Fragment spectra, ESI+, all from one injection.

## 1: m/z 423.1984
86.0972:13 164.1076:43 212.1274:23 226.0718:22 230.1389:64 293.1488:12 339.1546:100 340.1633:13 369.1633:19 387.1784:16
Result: Ion C17H31N2O10+, likely [M+H]+ of C17H30N2O10; structure open. It comes off at 57 s.
Chance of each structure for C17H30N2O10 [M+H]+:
N-Fructosyl isoleucylglutamate, CCC(C)C(NCC1(O)OCC(O)C(O)C1O)C(=O)NC(CCC(=O)O)C(=O)O: 14%
CC(C)CC(NCC(=O)C(O)C(O)C(O)CO)C(=O)NC(CCC(=O)O)C(=O)O (in silico): 10%
not listed: 76%

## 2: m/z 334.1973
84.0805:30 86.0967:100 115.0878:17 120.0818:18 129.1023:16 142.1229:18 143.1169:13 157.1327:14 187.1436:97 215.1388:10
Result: Ion C14H28N3O6+, likely [M+H]+ of C14H27N3O6; structure open. It comes off at 71 s.

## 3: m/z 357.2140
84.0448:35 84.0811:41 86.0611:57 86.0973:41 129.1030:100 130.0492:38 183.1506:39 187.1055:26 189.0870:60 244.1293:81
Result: Ion C16H29N4O5+, likely [M+H]+ of C16H28N4O5; structure open. It comes off at 86 s.
Chance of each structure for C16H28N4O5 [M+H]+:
Leu-Pro-Gln, CC(C)CC(N)C(=O)N1CCCC1C(=O)NC(CCC(N)=O)C(=O)O: 18%
Ile-Pro-Gln, CCC(C)C(N)C(=O)N1CCCC1C(=O)NC(CCC(N)=O)C(=O)O: 15%
not listed: 67%

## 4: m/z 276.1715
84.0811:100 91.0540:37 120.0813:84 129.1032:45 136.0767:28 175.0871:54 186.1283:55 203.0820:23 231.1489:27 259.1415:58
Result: Ion C15H22N3O2+, likely [M+H]+ of C15H21N3O2; structure open. Class: Carboxylic acids and derivatives. It comes off at 83 s.
Chance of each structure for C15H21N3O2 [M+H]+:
3-(4-aminobutyl)-6-benzylpiperazine-2,5-dione, NCCCCC1NC(=O)C(Cc2ccccc2)NC1=O: 17%
CC(C)(N)CC1NC(=O)C(Cc2ccccc2)NC1=O (in silico): 5%
not listed: 78%

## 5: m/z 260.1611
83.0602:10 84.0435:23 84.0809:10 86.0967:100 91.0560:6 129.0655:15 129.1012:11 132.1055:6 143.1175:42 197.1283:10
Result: Ion C11H22N3O4+, likely [M+H]+ of C11H21N3O4; structure open. Class: Carboxylic acids and derivatives. It comes off at 71 s.
Chance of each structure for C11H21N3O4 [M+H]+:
Gly-Ile-Ala, CCC(C)C(NC(=O)CN)C(=O)NC(C)C(=O)O: 9%
Gly-Ala-Ile, CCC(C)C(NC(=O)C(C)NC(=O)CN)C(=O)O: 6%
Ala-Gly-Ile, CCC(C)C(NC(=O)CNC(=O)C(C)N)C(=O)O: 4%
Gly-Leu-Ala, CC(C)CC(NC(=O)CN)C(=O)NC(C)C(=O)O: 3%
not listed: 78%

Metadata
Source given for the study: multiple bacteria species
Mass spectrometer: maXis
Medium: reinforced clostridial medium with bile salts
Strain: Peptoniphilus sp. BV3AC2
Time: 72 h anaerobic incubation
Method: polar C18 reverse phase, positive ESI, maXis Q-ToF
Material: bacterial culture
Extract: methanol
Study: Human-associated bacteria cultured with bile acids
